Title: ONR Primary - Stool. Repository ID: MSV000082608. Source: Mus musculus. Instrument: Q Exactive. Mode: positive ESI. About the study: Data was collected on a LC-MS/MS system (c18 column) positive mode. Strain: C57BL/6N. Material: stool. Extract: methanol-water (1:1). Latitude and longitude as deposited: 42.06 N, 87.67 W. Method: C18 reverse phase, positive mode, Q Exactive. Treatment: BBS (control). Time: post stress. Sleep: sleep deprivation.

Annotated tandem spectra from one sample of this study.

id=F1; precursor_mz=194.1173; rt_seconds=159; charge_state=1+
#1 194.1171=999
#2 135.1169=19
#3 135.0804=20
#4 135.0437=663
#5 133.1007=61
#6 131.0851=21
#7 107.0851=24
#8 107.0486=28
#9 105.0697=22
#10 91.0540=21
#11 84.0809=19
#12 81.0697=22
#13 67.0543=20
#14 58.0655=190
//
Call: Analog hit: Dimoxamine | CCC(N)Cc1cc(OC)c(C)cc1OC | [M+H]+ | delta -30.0470 | -C2H6. So [M+H]+ of C11H15NO2. The link is tentative.

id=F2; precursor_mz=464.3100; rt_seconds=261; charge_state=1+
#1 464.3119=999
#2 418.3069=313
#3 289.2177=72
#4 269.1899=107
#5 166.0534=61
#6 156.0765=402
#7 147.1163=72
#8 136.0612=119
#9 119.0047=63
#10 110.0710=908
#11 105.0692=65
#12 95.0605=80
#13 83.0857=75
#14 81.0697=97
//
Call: Fragment formulas: 418.3069 C24H40N3O3+, 269.1899 C19H25O+, 156.0765 C6H10N3O2+, 136.0612 C4H10NO4+, 110.0710 C5H8N3+, 81.0697 C6H9+. Composition C25H42N3O5+; not identified further. Likely class: Carboxylic acids and derivatives. (p = 0.98)

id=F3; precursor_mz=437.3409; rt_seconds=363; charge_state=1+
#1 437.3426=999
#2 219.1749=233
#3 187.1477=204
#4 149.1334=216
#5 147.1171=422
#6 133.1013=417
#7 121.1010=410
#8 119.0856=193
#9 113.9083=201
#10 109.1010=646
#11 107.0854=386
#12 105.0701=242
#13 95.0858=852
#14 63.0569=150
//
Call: Composition C30H45O2+; not identified further. Likely class: Prenol lipids. (p = 0.98).
Ranked candidates: CC1(C=O)CCC2(C)CCC3(C)C4=CCC5C(C)(C)C(=O)CCC5(C)C4=CCC3(C)C2C1 as [M+H]+ (9%); Betulonic acid, C=C(C)C1CCC2(C(=O)O)CCC3(C)C(CCC4C5(C)CCC(=O)C(C)(C)C5CCC43C)C12 as [M+H-H2O]+ (7%); CC1C(CO)CCC2(C)CCC3(C)C(=CC=C4C5(C)C=CC(=O)C(C)(C)C5CCC43C)C12 as [M+H]+ (4%); Corosolic acid, CC1CCC2(C(=O)O)CCC3(C)C(=CCC4C5(C)CC(O)C(O)C(C)(C)C5CCC43C)C2C1C as [M+H-2H2O]+ (3%); none of these (77%)

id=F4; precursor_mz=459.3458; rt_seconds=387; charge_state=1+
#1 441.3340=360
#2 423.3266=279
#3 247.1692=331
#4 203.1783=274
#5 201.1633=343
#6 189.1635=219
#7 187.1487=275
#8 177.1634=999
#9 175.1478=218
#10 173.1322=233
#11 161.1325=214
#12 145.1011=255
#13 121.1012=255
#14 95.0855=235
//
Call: Fragments: 441.3340 C29H45O3+, 177.1634 C13H21+. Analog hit: ilexgeninA | CC1CCC2(C(=O)O)CCC3(C)C(=CCC4C5(C)CCC(O)C(C)(C(=O)O)C5CCC43C)C2C1(C)O | [M+H]+ | delta -43.9898 | -CO2. Ion C29H47O4+, neutral C29H46O4. The formula is firmer than the structure.
